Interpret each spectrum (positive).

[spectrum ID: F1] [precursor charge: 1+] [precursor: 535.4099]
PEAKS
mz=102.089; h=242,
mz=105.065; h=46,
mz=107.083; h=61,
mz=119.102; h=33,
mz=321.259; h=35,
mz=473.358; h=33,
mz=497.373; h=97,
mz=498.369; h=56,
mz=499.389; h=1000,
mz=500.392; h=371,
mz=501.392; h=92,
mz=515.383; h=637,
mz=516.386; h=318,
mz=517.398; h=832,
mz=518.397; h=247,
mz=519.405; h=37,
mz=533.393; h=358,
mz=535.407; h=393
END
Likely formula C31H54N2O5 ([M+H]+, ion C31H55N2O5+). Class: Steroids and steroid derivatives. Retention time: 18.1 min.
Possible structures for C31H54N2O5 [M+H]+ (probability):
- CC(=O)N(O)CCCCCNC(=O)CCC(C)C1CCC2C3C(O)CC4CC(O)CCC4(C)C3CCC12C (in silico) (6%)
- CC(=O)N(O)CCCCCNC(=O)CCC(C)C1CCC2C3CCC4CC(O)CCC4(C)C3CC(O)C12C (in silico) (5%)
- not listed (89%)
Peaks:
- m/z 535.407 precursor
- m/z 517.398 C31H53N2O4+ (H2O lost)
- m/z 499.389 C31H51N2O3+ (2 H2O lost)
- m/z 105.065 C3H9N2O2+
- m/z 102.089 C5H12NO+

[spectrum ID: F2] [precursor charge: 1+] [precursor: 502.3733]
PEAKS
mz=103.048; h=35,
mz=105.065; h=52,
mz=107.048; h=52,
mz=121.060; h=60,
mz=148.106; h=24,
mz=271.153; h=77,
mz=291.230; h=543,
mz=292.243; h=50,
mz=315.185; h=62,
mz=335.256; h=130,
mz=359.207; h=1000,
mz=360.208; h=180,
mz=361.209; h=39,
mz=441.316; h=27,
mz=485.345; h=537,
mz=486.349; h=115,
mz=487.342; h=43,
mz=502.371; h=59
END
Likely formula C27H48O7 ([M+NH4]+, ion C27H52NO7+). Retention time: 25.8 min.
Possible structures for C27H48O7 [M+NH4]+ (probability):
- CCCCCCC(C)(C)c1ccc(OCCOCCOCCOCCOCCOCCO)cc1 (16%)
- CCCCCCCCCc1ccc(OCCOCCOCCOCCOCCOCCO)cc1 (4%)
- not listed (80%)
Peaks:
- m/z 502.371 precursor
- m/z 485.345 C27H49O7+ (NH3 lost)
- m/z 359.207 C18H31O7+
- m/z 271.153 C14H23O5+
- m/z 107.048 C7H7O+

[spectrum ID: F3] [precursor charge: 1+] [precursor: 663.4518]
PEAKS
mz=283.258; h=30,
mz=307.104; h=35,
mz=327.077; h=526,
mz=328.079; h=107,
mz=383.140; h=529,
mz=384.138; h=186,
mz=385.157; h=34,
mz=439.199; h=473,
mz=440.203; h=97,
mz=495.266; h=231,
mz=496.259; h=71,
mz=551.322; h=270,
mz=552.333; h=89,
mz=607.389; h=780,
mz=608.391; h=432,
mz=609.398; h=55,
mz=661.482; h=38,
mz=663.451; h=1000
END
Tentative: Tris(2,4-di-tert-butylphenyl)phosphate (C42H63O4P, [M+H]+), CC(C)(C)c1ccc(OP(=O)(Oc2ccc(C(C)(C)C)cc2C(C)(C)C)Oc2ccc(C(C)(C)C)cc2C(C)(C)C)c(C(C)(C)C)c1, or a close isomer. Compound class: Organic acids and derivatives / Organic phosphoric acids and derivatives. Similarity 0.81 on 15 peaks. Retention time: 34.0 min.
Peaks:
- m/z 663.451 precursor
- m/z 609.398 C38H58O4P+ (C4H6 lost)
- m/z 607.389 C38H56O4P+ (C4H8 lost)
- m/z 495.266 C30H40O4P+
- m/z 439.199 C26H32O4P+
- m/z 383.140 C22H24O4P+

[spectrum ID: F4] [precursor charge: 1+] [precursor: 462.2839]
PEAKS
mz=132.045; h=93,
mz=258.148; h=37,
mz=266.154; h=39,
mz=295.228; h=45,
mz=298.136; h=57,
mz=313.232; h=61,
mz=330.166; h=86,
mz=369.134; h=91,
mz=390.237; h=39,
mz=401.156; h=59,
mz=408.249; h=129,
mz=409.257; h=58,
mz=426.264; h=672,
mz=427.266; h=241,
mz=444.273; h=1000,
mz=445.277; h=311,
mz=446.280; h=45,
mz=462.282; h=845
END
Formula C26H39NO6, ion [M+H]+. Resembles 17-phenyl trinor Prostaglandin F2-alpha serinol amide (O=C(CCCC=CCC1C(O)CC(O)C1C=CC(O)CCc1ccccc1)NC(CO)CO) but not peak for peak; possibly an isomer. Compound class: Lipids and lipid-like molecules > Fatty Acyls. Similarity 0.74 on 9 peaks. Retention time: 20.7 min.
Peaks:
- m/z 462.282 precursor
- m/z 444.273 C26H38NO5+ (H2O lost)
- m/z 426.264 C26H36NO4+ (2 H2O lost)
- m/z 409.257 C23H37O6+ (C3H3N lost)
- m/z 408.249 C26H34NO3+ (3 H2O lost)

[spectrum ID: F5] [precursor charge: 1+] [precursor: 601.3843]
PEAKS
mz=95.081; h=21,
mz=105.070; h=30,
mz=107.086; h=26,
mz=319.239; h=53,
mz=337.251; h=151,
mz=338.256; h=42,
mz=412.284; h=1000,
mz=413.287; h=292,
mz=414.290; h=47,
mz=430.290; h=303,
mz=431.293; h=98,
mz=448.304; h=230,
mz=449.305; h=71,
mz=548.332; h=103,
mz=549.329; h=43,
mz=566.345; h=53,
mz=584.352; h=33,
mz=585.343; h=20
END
Likely formula C34H49NO7 ([M+NH4]+, ion C34H53N2O7+). Class: Steroids and steroid derivatives. Retention time: 20.9 min.
Possible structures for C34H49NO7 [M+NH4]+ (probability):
- CC(CCC(=O)NCC(=O)O)C1CCC2C3C(O)CC4CC(OC(=O)Cc5ccccc5)CCC4(C)C3CC(O)C12C (in silico) (9%)
- CC(CCC(=O)NCC(=O)O)C1CCC2C3C(O)CC4CC(O)CCC4(C)C3CC(OC(=O)Cc3ccccc3)C12C (in silico) (5%)
- not listed (86%)
Peaks:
- m/z 566.345 C34H48NO6+ (H2O + NH3 lost)
- m/z 549.329 C33H45N2O5+ (CH8O2 lost)
- m/z 548.332 C34H46NO5+ (2 H2O + NH3 lost)
- m/z 448.304 C26H42NO5+
- m/z 412.284 C26H38NO3+
- m/z 337.251 C24H33O+

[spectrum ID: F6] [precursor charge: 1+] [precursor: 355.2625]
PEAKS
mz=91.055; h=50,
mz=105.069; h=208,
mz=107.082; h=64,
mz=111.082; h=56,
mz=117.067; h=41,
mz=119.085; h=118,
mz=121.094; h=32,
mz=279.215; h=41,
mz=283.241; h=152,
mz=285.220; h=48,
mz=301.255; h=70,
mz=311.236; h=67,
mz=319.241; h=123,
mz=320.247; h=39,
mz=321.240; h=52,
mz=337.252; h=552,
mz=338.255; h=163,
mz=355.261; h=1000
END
Ion formula probably C24H35O2+. Possibly formed in the source. Retention time: 20.6 min.
Peaks:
- m/z 355.261 precursor
- m/z 337.252 C24H33O+ (H2O lost)
- m/z 319.241 C24H31+ (2 H2O lost)
- m/z 311.236 C22H31O+ (C2H4O lost)
- m/z 285.220 C20H29O+ (C4H6O lost)
- m/z 283.241 C21H31+ (C3H4O2 lost)
- m/z 119.085 C9H11+
- m/z 105.069 C8H9+
- m/z 91.055 C7H7+

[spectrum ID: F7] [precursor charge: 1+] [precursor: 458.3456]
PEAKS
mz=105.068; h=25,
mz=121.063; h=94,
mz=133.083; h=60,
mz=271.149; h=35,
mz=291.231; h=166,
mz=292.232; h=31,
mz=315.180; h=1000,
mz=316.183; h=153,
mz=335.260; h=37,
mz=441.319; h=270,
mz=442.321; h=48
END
Likely formula C25H44O6 ([M+NH4]+, ion C25H48NO6+). Retention time: 26.0 min.
Possible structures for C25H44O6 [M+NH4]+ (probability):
- CCCCCCC(C)(C)c1ccc(OCCOCCOCCOCCOCCO)cc1 (26%)
- CCCCCCCCCc1ccc(OCCOCCOCCOCCOCCO)cc1 (11%)
- CCCCCC(C)(CC)c1ccc(OCCOCCOCCOCCOCCO)cc1 (4%)
- not listed (59%)
Peaks:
- m/z 441.319 C25H45O6+ (NH3 lost)
- m/z 315.180 C16H27O6+
- m/z 121.063 C8H9O+

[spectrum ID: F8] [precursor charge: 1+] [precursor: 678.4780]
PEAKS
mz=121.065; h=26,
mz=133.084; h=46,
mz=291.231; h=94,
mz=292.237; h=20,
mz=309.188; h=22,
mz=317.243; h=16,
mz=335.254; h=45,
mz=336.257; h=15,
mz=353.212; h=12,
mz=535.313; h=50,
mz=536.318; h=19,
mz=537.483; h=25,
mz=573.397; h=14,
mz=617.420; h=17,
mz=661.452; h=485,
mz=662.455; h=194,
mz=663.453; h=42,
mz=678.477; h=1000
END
Likely formula C35H64O11 ([M+NH4]+, ion C35H68NO11+). Retention time: 25.5 min.
Possible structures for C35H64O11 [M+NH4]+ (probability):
- CCCCCCCCCc1ccc(OCCOCCOCCOCCOCCOCCOCCOCCOCCOCCO)cc1 (49%)
- CC(C)CCCCCCc1ccc(OCCOCCOCCOCCOCCOCCOCCOCCOCCOCCO)cc1 (4%)
- CCCCCCCCCc1ccccc1OCCOCCOCCOCCOCCOCCOCCOCCOCCOCCO (4%)
- CC(C)C(C)CC(C)(C)c1ccc(OCCOCCOCCOCCOCCOCCOCCOCCOCCOCCO)cc1 (4%)
- CCCCCCC(C)(C)c1ccc(OCCOCCOCCOCCOCCOCCOCCOCCOCCOCCO)cc1 (4%)
- not listed (35%)
Peaks:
- m/z 678.477 precursor
- m/z 661.452 C35H65O11+ (NH3 lost)
- m/z 537.483 C34H65O4+
- m/z 535.313 C26H47O11+
- m/z 335.254 C21H35O3+
- m/z 309.188 C14H29O7+
- m/z 291.231 C19H31O2+
- m/z 133.084 C6H13O3+
- m/z 121.065 C8H9O+

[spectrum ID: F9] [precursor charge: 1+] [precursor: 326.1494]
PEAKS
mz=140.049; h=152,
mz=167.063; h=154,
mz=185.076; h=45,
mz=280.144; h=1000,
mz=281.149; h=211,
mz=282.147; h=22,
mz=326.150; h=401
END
Likely formula C18H19N3O3 ([M+H]+, ion C18H20N3O3+). Retention time: 20.0 min.
Possible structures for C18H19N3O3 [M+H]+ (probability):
- CC(C)CC(NC(=O)c1cc2c(cn1)[nH]c1ccccc12)C(=O)O (9%)
- CCC(C)C(NC(=O)c1cc2c(cn1)[nH]c1ccccc12)C(=O)O (5%)
- not listed (86%)
Peaks:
- m/z 326.150 precursor
- m/z 280.144 C17H18N3O+ (CH2O2 lost)
- m/z 140.049 C10H6N+

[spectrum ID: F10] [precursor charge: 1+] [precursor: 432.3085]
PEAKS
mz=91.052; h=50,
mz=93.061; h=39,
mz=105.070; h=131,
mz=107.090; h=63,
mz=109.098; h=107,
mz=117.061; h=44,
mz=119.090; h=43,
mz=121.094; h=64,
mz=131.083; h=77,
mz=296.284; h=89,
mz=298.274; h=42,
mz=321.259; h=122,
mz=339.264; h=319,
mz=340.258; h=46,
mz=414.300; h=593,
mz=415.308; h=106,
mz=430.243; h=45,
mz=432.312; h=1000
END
Composition C26H42NO4+; not identified further. Retention time: 21.2 min.
Peaks:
- m/z 432.312 precursor
- m/z 414.300 C26H40NO3+ (H2O lost)
- m/z 339.264 C24H35O+ (C2H7NO3 lost)
- m/z 321.259 C24H33+
- m/z 298.274 C18H36NO2+
- m/z 131.083 C10H11+
- m/z 105.070 C8H9+

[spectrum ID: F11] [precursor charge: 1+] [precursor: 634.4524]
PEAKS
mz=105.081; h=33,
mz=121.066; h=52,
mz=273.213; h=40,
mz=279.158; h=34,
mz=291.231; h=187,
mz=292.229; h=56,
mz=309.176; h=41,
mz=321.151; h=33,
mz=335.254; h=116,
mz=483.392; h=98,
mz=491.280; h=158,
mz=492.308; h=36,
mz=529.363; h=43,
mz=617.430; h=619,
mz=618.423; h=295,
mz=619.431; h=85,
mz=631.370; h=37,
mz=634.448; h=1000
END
Composition C33H64NO10+; not identified further. Retention time: 25.4 min.
Peaks:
- m/z 634.448 precursor
- m/z 618.423 C32H60NO10+ (CH4 lost)
- m/z 617.430 C33H61O10+ (NH3 lost)
- m/z 491.280 C24H43O10+
- m/z 335.254 C21H35O3+
- m/z 321.151 C14H25O8+
- m/z 292.229 C18H30NO2+
- m/z 291.231 C19H31O2+
- m/z 279.158 C16H23O4+

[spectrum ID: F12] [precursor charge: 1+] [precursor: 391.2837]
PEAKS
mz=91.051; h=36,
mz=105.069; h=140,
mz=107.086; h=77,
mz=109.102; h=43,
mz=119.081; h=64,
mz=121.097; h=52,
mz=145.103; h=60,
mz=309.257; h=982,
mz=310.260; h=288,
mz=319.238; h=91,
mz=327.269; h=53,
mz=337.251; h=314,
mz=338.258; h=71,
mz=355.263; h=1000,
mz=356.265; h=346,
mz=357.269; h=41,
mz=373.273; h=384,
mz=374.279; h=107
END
Level 2: 12-Ketolithocholic acid | C24H38O4 | [M+H]+ | C(CC(C)C1CCC2C3CCC4CC(O)CCC4(C)C3CC(=O)C12C)C(=O)O. Belongs to Steroids and steroid derivatives. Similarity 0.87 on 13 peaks. Retention time: 18.7 min.
Peaks:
- m/z 373.273 C24H37O3+ (H2O lost)
- m/z 355.263 C24H35O2+ (2 H2O lost)
- m/z 337.251 C24H33O+ (3 H2O lost)
- m/z 327.269 C23H35O+ (CH2O2 + H2O lost)
- m/z 319.238 C24H31+ (H8O4 lost)
- m/z 309.257 C23H33+ (CH6O4 lost)

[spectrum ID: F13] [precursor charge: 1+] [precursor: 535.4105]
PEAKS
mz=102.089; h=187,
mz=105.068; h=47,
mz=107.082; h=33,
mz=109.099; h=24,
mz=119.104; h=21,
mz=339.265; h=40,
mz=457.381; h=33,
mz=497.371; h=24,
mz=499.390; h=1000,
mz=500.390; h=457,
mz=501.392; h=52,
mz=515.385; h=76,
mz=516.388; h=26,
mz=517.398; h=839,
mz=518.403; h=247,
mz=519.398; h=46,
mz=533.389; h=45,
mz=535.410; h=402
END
Likely formula C31H54N2O5 ([M+H]+, ion C31H55N2O5+). Class: Steroids and steroid derivatives. Retention time: 18.0 min.
Possible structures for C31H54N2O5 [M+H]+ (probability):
- CC(=O)N(O)CCCCCNC(=O)CCC(C)C1CCC2C3C(O)CC4CC(O)CCC4(C)C3CCC12C (in silico) (6%)
- CC(=O)N(O)CCCCCNC(=O)CCC(C)C1CCC2C3CCC4CC(O)CCC4(C)C3CC(O)C12C (in silico) (5%)
- not listed (89%)
Peaks:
- m/z 535.410 precursor
- m/z 517.398 C31H53N2O4+ (H2O lost)
- m/z 499.390 C31H51N2O3+ (2 H2O lost)
- m/z 105.068 C8H9+
- m/z 102.089 C5H12NO+

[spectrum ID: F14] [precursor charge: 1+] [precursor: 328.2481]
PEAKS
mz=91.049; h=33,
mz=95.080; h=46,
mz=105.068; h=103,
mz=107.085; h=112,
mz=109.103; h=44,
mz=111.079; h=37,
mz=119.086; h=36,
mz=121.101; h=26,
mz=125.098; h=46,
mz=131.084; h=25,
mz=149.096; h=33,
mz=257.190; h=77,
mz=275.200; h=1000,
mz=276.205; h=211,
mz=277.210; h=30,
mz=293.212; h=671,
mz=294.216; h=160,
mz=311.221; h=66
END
Composition C18H34NO4+; not identified further. Retention time: 18.3 min.
Peaks:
- m/z 311.221 C18H31O4+ (NH3 lost)
- m/z 293.212 C18H29O3+ (H2O + NH3 lost)
- m/z 275.200 C18H27O2+ (2 H2O + NH3 lost)
- m/z 257.190 C18H25O+ (H9NO3 lost)
- m/z 107.085 C8H11+
- m/z 105.068 C8H9+

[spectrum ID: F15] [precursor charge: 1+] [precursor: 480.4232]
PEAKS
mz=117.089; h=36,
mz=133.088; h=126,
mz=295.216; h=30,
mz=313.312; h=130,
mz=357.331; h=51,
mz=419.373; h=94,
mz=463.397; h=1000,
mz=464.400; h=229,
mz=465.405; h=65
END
Likely formula C26H54O6 ([M+NH4]+, ion C26H58NO6+). Class: Organooxygen compounds. Retention time: 33.1 min.
Possible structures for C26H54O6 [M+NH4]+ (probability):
- 2-[2-[2-[2-(2-hexadecoxyethoxy)ethoxy]ethoxy]ethoxy]ethanol, CCCCCCCCCCCCCCCCOCCOCCOCCOCCOCCO (46%)
- not listed (54%)
Peaks:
- m/z 463.397 C26H55O6+ (NH3 lost)
- m/z 419.373 C24H51O5+ (C2H7NO lost)

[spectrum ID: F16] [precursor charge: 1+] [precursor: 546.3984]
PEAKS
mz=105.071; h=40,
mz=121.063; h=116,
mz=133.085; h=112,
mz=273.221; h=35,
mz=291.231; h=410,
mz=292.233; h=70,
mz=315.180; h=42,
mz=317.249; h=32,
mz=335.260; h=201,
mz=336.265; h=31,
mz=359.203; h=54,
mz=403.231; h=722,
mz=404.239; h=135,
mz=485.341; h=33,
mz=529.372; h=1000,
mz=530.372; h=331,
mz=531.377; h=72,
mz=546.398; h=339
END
Composition C29H56NO8+; not identified further. Class: Benzene and substituted derivatives. Retention time: 25.8 min.
Peaks:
- m/z 546.398 precursor
- m/z 530.372 C28H52NO8+ (CH4 lost)
- m/z 529.372 C29H53O8+ (NH3 lost)
- m/z 403.231 C20H35O8+
- m/z 359.203 C18H31O7+
- m/z 315.180 C16H27O6+
- m/z 291.231 C19H31O2+
- m/z 121.063 C8H9O+

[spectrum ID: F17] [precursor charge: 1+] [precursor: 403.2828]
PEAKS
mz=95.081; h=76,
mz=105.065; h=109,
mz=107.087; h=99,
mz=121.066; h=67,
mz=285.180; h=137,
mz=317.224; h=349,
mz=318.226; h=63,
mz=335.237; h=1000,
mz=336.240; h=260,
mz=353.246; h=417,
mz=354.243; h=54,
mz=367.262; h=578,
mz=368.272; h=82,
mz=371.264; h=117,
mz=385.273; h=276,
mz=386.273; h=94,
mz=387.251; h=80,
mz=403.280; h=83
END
Composition C25H39O4+; not identified further. Class: Steroids and steroid derivatives. Retention time: 18.7 min.
Possible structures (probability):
- COC(=O)CCC(C)C1CCC2C3C(=O)CC4CC(O)CCC4(C)C3CC(O)C12C as [M+H-H2O]+ (30%)
- COC(=O)CCC(C)C1CCC2C3C(=O)CC4CC(O)CCC4(C)C3C=CC12C as [M+H]+ (in silico) (3%)
- not listed (67%)
Peaks:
- m/z 403.280 precursor
- m/z 387.251 C24H35O4+ (CH4 lost)
- m/z 385.273 C25H37O3+ (H2O lost)
- m/z 367.262 C25H35O2+ (2 H2O lost)
- m/z 353.246 C24H33O2+ (CH6O2 lost)
- m/z 335.237 C24H31O+ (CH8O3 lost)
- m/z 317.224 C24H29+ (CH10O4 lost)
- m/z 121.066 C8H9O+
- m/z 107.087 C8H11+

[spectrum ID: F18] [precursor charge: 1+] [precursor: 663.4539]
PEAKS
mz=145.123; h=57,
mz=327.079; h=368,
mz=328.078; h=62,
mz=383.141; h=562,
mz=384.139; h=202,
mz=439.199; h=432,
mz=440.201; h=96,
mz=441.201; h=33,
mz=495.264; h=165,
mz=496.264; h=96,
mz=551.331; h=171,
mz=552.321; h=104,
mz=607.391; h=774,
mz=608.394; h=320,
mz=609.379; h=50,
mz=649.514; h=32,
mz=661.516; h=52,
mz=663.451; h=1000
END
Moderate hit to Tris(2,4-di-tert-butylphenyl)phosphate, CC(C)(C)c1ccc(OP(=O)(Oc2ccc(C(C)(C)C)cc2C(C)(C)C)Oc2ccc(C(C)(C)C)cc2C(C)(C)C)c(C(C)(C)C)c1; C42H63O4P as [M+H]+. The formula is firmer than the structure. Belongs to Organic acids and derivatives / Organic phosphoric acids and derivatives. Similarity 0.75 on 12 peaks. Retention time: 34.1 min.
Peaks:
- m/z 663.451 precursor
- m/z 607.391 C38H56O4P+ (C4H8 lost)
- m/z 551.331 C34H48O4P+
- m/z 495.264 C30H40O4P+
- m/z 439.199 C26H32O4P+
- m/z 383.141 C22H24O4P+

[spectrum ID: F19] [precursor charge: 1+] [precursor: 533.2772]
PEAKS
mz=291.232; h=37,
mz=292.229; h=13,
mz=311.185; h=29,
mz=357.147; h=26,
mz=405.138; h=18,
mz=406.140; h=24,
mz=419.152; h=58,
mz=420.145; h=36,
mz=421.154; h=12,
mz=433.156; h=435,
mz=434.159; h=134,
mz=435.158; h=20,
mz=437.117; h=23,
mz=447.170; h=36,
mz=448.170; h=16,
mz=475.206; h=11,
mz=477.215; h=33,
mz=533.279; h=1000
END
Formula C35H36N2O3, ion [M+H]+. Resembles 2-Anilino-3-methyl-6-(dibutylamino)fluoran (c12cc(Nc3ccccc3)c(C)cc1Oc1cc(N(CCCC)CCCC)ccc1C21OC(=O)c2ccccc21) but not peak for peak; possibly an isomer. Class: Organoheterocyclic compounds > Benzopyrans. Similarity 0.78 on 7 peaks. Retention time: 28.5 min.
Peaks:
- m/z 533.279 precursor
- m/z 477.215 C31H29N2O3+ (C4H8 lost)
- m/z 447.170 C29H23N2O3+ (C6H14 lost)
- m/z 433.156 C28H21N2O3+

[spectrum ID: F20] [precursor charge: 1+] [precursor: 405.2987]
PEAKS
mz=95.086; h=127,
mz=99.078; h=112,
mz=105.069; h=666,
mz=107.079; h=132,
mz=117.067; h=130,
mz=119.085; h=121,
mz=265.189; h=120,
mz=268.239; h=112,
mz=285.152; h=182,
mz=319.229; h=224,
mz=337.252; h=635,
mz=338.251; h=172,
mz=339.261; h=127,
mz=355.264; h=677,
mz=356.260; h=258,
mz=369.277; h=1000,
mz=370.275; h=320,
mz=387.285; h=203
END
Composition C25H41O4+; not identified further. Class: Steroids and steroid derivatives. Retention time: 23.1 min.
Peaks:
- m/z 387.285 C25H39O3+ (H2O lost)
- m/z 369.277 C25H37O2+ (2 H2O lost)
- m/z 355.264 C24H35O2+ (CH6O2 lost)
- m/z 337.252 C24H33O+ (CH8O3 lost)
- m/z 119.085 C9H11+
- m/z 105.069 C8H9+
- m/z 99.078 C6H11O+
- m/z 95.086 C7H11+

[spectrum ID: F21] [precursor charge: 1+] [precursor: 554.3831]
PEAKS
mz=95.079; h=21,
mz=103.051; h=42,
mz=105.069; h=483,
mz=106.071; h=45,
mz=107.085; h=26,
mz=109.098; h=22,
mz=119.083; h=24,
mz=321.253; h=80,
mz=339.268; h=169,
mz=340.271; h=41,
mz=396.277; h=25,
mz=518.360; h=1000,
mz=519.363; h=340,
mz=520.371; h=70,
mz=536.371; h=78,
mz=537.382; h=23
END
Composition C34H52NO5+; not identified further. Class: Steroids and steroid derivatives. Retention time: 24.1 min.
Possible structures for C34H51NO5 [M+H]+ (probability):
- CC(CCC(=O)NCC(=O)OCCc1ccccc1)C1CCC2C3C(O)CC4CC(O)CCC4(C)C3CCC12C (in silico) (6%)
- CC(CCC(=O)NCC(=O)OCCc1ccccc1)C1CCC2C3CCC4CC(O)CCC4(C)C3CC(O)C12C (in silico) (4%)
- not listed (90%)
Peaks:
- m/z 536.371 C34H50NO4+ (H2O lost)
- m/z 518.360 C34H48NO3+ (2 H2O lost)
- m/z 339.268 C24H35O+
- m/z 321.253 C24H33+
- m/z 105.069 C8H9+

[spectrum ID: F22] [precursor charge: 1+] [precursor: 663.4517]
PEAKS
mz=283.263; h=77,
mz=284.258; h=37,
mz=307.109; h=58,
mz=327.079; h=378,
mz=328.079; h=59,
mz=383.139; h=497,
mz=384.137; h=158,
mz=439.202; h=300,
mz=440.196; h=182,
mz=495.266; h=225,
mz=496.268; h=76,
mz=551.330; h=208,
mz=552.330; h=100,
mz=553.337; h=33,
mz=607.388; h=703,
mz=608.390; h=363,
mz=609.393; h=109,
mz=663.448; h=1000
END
Tentative: Tris(2,4-di-tert-butylphenyl)phosphate (C42H63O4P, [M+H]+), CC(C)(C)c1cc(C(C)(C)C)ccc1OP(=O)(Oc1ccc(C(C)(C)C)cc1C(C)(C)C)Oc1ccc(C(C)(C)C)cc1C(C)(C)C, or a close isomer. (Organic acids and derivatives / Organic phosphoric acids and derivatives). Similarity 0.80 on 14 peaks. Retention time: 33.9 min.
Peaks:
- m/z 663.448 precursor
- m/z 607.388 C38H56O4P+ (C4H8 lost)
- m/z 553.337 C34H50O4P+
- m/z 551.330 C34H48O4P+
- m/z 495.266 C30H40O4P+
- m/z 439.202 C26H32O4P+
- m/z 383.139 C22H24O4P+

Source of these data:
Species: Bacteria (unidentified marine isolate)
MS platform: micrOTOF-Q II
Sample: material: bacterial culture extract; insecticidal activity class: C; medium: A1 liquid medium; extract: ethyl acetate; method: C18 reverse phase, ESI positive, micrOTOF-Q II
Study: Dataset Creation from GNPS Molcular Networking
